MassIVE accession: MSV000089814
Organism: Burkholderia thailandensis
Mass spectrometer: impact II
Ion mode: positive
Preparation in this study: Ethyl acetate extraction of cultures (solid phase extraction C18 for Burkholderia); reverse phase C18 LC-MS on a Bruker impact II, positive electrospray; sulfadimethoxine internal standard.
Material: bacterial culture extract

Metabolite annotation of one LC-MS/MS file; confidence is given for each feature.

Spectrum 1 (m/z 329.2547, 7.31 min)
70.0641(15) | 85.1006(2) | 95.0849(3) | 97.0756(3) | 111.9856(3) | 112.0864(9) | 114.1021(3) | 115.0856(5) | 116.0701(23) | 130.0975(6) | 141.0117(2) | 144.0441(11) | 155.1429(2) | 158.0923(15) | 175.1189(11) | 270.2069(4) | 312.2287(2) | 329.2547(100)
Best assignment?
Likely formula C16H32N4O3 ([M+H]+, ion C16H33N4O3+). Likely class: Carboxylic acids and derivatives.
Possible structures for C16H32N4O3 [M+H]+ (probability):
- 13% C10:0 N-Acyl Arginine, CCCCCCCCCC(=O)NC(CCCNC(=N)N)C(=O)O (in silico)
- 87% none of these
Annotated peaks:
- 70.0641: C4H8N+
- 85.1006: C6H13+
- 95.0849: C7H11+
- 97.0756: C5H9N2+
- 112.0864: C5H10N3+
- 114.1021: C5H12N3+
- 115.0856: C5H11N2O+
- 116.0701: C5H10NO2+
- 130.0975: C5H12N3O+
- 144.0441: C9H6NO+
- 155.1429: C10H19O+
- 158.0923: C6H12N3O2+
- 175.1189: C6H15N4O2+
- 329.2547: precursor

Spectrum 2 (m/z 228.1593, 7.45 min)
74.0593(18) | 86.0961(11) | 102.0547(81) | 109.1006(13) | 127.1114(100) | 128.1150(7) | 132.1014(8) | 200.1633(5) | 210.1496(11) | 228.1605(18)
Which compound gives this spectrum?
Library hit: C8-homoserine lactone; C12H21NO3; [M+H]+; CCCCCCCC(=O)NC1CCOC1=O.
Annotated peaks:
- 102.0547: C4H8NO2+ (piece *NC1CCOC1=O)
- 109.1006: C8H13+
- 127.1114: C8H15O+ (piece *C(=O)CCCCCCC)
- 200.1633: C11H22NO2+
- 228.1605: precursor

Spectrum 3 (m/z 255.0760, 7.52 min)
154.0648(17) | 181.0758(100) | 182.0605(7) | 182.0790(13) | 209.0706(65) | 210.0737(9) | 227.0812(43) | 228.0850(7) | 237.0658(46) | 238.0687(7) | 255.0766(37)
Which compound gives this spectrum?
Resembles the [M+H]+ spectrum of 3-(9H-pyrido(3,4-b)indol-1-yl)propanoic acid (O=C(O)CCc1nccc2c1[nH]c1ccccc12, m/z 241.0972); the precursor differs by +O -H2. Ion C14H11N2O3+, neutral C14H10N2O3. Treat the relationship as a lead only.
Annotated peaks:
- 154.0648: C11H8N+
- 181.0758: C12H9N2+
- 209.0706: C13H9N2O+
- 237.0658: C14H9N2O2+
- 255.0766: precursor

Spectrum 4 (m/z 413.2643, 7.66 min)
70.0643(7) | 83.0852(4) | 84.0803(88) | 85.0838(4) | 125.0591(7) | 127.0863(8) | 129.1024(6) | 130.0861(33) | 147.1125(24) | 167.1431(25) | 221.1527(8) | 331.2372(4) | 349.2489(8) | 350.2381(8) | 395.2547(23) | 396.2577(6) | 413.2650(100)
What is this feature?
Likely formula C21H36N2O6 ([M+H]+, ion C21H37N2O6+). Likely class: Carboxylic acids and derivatives.
Annotated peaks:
- 70.0643: C4H8N+
- 83.0852: C6H11+
- 84.0803: C5H10N+
- 125.0591: C7H9O2+
- 127.0863: C6H11N2O+
- 129.1024: C6H13N2O+
- 130.0861: C6H12NO2+
- 147.1125: C6H15N2O2+
- 167.1431: C11H19O+
- 221.1527: C14H21O2+
- 331.2372: C20H31N2O2+
- 413.2650: precursor

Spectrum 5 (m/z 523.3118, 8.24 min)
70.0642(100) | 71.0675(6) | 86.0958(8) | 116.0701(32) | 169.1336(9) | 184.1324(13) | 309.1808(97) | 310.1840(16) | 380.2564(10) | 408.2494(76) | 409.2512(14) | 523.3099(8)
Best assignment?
Likely formula C26H42N4O7 ([M+H]+, ion C26H43N4O7+).
Annotated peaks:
- 70.0642: C4H8N+
- 86.0958: C5H12N+
- 116.0701: C5H10NO2+
- 169.1336: C9H17N2O+
- 184.1324: C10H18NO2+
- 309.1808: C16H25N2O4+
- 380.2564: C25H34NO2+
- 523.3099: precursor

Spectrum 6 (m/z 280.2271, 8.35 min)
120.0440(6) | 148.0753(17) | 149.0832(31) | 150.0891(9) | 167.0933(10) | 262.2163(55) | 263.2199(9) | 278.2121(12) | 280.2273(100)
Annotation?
Likely formula C17H29NO2 ([M+H]+, ion C17H30NO2+).
Annotated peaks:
- 120.0440: C7H6NO+
- 148.0753: C9H10NO+
- 149.0832: C9H11NO+•
- 167.0933: C9H13NO2+•
- 262.2163: C17H28NO+
- 280.2273: precursor

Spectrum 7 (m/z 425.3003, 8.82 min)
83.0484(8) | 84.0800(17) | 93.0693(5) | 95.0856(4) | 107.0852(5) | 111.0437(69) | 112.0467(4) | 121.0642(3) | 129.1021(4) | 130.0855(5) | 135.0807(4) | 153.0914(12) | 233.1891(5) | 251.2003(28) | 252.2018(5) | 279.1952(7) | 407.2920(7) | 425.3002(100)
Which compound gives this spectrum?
Best ion formula, uncertain: C23H41N2O5+.
Annotated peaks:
- 83.0484: C5H7O+
- 84.0800: C5H10N+
- 93.0693: C7H9+
- 95.0856: C7H11+
- 107.0852: C8H11+
- 111.0437: C6H7O2+
- 121.0642: C8H9O+
- 129.1021: C6H13N2O+
- 130.0855: C6H12NO2+
- 135.0807: C9H11O+
- 153.0914: C9H13O2+
- 233.1891: C16H25O+
- 251.2003: C16H27O2+
- 279.1952: C17H27O3+
- 425.3002: precursor

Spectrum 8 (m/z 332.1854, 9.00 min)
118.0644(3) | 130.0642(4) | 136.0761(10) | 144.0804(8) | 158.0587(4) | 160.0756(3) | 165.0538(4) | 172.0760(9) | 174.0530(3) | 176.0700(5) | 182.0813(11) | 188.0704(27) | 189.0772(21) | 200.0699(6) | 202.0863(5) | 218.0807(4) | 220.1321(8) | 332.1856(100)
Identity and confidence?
Composition C19H26NO4+; not identified further.
Annotated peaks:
- 118.0644: C8H8N+
- 130.0642: C9H8N+
- 136.0761: C8H10NO+
- 144.0804: C10H10N+
- 158.0587: C10H8NO+
- 160.0756: C10H10NO+
- 165.0538: C9H9O3+
- 172.0760: C11H10NO+
- 176.0700: C10H10NO2+
- 182.0813: C9H12NO3+
- 188.0704: C11H10NO2+
- 189.0772: C11H11NO2+•
- 200.0699: C12H10NO2+
- 202.0863: C12H12NO2+
- 218.0807: C12H12NO3+
- 220.1321: C13H18NO2+
- 332.1856: precursor

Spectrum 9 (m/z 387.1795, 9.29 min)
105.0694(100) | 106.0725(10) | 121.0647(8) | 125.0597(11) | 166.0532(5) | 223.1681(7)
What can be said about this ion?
Composition C22H27O6+; not identified further.
Annotated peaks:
- 105.0694: C8H9+
- 121.0647: C8H9O+
- 125.0597: C7H9O2+
- 223.1681: C14H23O2+

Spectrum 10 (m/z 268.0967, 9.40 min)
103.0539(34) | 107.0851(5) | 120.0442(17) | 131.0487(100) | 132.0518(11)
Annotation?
Composition C16H14NO3+; not identified further. Likely class: Cinnamic acids and derivatives.
Annotated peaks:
- 103.0539: C8H7+
- 120.0442: C7H6NO+
- 131.0487: C9H7O+

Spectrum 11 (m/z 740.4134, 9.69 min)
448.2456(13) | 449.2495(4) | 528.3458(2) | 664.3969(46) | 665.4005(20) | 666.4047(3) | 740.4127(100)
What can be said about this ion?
No confident match or formula.

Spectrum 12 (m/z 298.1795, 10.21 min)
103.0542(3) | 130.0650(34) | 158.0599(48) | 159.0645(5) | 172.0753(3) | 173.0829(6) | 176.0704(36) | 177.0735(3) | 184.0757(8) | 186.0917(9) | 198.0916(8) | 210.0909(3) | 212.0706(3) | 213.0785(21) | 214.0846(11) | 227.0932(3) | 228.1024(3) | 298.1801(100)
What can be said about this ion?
Composition C19H24NO2+; not identified further.
Annotated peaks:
- 103.0542: C8H7+
- 130.0650: C9H8N+
- 158.0599: C10H8NO+
- 172.0753: C11H10NO+
- 173.0829: C11H11NO+•
- 176.0704: C10H10NO2+
- 184.0757: C12H10NO+
- 186.0917: C12H12NO+
- 198.0916: C13H12NO+
- 210.0909: C14H12NO+
- 212.0706: C13H10NO2+
- 213.0785: C13H11NO2+•
- 214.0846: C13H12NO2+
- 298.1801: precursor

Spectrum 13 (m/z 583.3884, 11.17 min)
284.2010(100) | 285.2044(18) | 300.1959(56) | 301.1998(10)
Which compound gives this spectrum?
No confident match or formula.

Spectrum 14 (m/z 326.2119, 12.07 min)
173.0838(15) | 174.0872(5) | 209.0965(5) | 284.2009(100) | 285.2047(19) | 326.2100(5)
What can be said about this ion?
Likely formula C21H27NO2 ([M+H]+, ion C21H28NO2+). Likely class: Quinolines and derivatives.
Possible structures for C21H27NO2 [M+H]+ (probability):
- 36% [3-methyl-2-[(E)-non-2-enyl]quinolin-4-yl] acetate, CCCCCCC=CCc1nc2ccccc2c(OC(C)=O)c1C
- 64% none of these
Annotated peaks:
- 173.0838: C11H11NO+•
- 284.2009: C19H26NO+
- 326.2100: precursor

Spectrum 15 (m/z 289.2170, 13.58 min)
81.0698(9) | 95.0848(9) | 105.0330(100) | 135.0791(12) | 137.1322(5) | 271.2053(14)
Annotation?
Likely formula C19H28O2 ([M+H]+, ion C19H29O2+).
Possible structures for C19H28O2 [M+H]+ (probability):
- 10% 2-methyl-1-phenyldodecane-1,3-dione, CCCCCCCCCC(=O)C(C)C(=O)c1ccccc1
- 90% none of these
Annotated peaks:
- 81.0698: C6H9+
- 95.0848: C7H11+
- 105.0330: C7H5O+
- 135.0791: C9H11O+
- 137.1322: C10H17+
- 271.2053: C19H27O+

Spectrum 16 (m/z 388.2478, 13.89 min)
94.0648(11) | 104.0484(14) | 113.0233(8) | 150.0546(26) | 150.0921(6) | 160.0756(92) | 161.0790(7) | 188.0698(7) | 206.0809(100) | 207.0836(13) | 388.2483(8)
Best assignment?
The ion is best explained as C23H34NO4+.
Annotated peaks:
- 94.0648: C6H8N+
- 104.0484: C7H6N+
- 113.0233: C5H5O3+
- 150.0546: C8H8NO2+
- 160.0756: C10H10NO+
- 188.0698: C11H10NO2+
- 206.0809: C11H12NO3+
- 388.2483: precursor

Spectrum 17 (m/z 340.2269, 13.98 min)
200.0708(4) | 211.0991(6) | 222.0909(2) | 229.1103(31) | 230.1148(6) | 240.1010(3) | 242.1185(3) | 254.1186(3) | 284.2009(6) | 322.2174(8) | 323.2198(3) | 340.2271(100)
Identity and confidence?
No annotation.

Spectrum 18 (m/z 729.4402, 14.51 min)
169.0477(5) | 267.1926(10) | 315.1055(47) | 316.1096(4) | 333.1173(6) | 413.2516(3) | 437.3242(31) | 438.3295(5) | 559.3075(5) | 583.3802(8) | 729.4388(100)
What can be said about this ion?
Likely formula C36H66O13 ([M+Na]+, ion C36H66NaO13+). Likely class: Fatty Acyls.
Possible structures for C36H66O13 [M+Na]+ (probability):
- 19% CCCCCCCCCCCC(CC(=O)OC(CCCCCCC)CC(=O)O)OC1OC(C)C(O)C(O)C1OC1OC(C)C(O)C(O)C1O (in silico)
- 81% none of these
Annotated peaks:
- 267.1926: C14H28NaO3+
- 315.1055: C14H19O8+
- 333.1173: C14H21O9+
- 413.2516: C22H37O7+
- 437.3242: C26H45O5+
- 559.3075: C26H48NaO11+
- 583.3802: C30H56NaO9+
- 729.4388: precursor

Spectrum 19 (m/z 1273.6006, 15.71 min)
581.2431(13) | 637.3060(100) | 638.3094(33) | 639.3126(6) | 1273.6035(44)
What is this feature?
Not annotated.

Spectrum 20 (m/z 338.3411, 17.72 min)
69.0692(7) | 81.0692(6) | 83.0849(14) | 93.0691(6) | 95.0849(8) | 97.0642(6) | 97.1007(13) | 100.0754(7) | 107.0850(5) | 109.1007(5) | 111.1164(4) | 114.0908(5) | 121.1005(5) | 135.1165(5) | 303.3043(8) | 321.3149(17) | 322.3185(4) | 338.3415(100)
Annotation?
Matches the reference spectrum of FA 22:1 amide: C22H43NO, ion [M+H]+.
Annotated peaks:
- 81.0692: C6H9+
- 83.0849: C6H11+
- 93.0691: C7H9+
- 95.0849: C7H11+
- 97.0642: C6H9O+
- 97.1007: C7H13+
- 100.0754: C5H10NO+
- 107.0850: C8H11+
- 109.1007: C8H13+
- 111.1164: C8H15+
- 114.0908: C6H12NO+
- 121.1005: C9H13+
- 135.1165: C10H15+
- 303.3043: C22H39+
- 321.3149: C22H41O+
- 338.3415: precursor

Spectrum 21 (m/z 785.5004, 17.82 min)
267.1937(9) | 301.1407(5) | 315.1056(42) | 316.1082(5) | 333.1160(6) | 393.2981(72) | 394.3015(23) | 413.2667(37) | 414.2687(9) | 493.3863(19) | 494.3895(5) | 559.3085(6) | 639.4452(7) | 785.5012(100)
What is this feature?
Likely formula C40H74O13 ([M+Na]+, ion C40H74NaO13+). Likely class: Fatty Acyls.
Possible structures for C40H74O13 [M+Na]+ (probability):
- 31% CCCCCCCCCCCC(CC(=O)O)OC(=O)CC(CCCCCCCCCCC)OC1OC(C)C(O)C(O)C1OC1OC(C)C(O)C(O)C1O
- 3% CCCCCCCCCCCC(O)CC(=O)C(C(=O)O)(C(O)CCCCCCCCCCC)C1OC(C)C(O)C(O)C1OC1OC(C)C(O)C(O)C1O
- 66% none of these
Annotated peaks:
- 267.1937: C16H27O3+
- 315.1056: C14H19O8+
- 333.1160: C14H21O9+
- 393.2981: C24H41O4+
- 413.2667: C26H37O4+
- 639.4452: C36H63O9+
- 785.5012: precursor

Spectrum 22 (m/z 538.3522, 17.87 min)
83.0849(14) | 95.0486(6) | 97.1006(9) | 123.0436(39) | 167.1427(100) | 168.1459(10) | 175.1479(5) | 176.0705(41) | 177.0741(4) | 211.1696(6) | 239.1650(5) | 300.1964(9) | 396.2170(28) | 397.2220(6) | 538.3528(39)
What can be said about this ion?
Formula only (level 4): ion C33H48NO5+; adduct uncertain.
Annotated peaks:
- 83.0849: C6H11+
- 95.0486: C6H7O+
- 97.1006: C7H13+
- 123.0436: C7H7O2+
- 167.1427: C11H19O+
- 175.1479: C13H19+
- 176.0705: C10H10NO2+
- 211.1696: C13H23O2+
- 396.2170: C24H30NO4+
- 538.3528: precursor
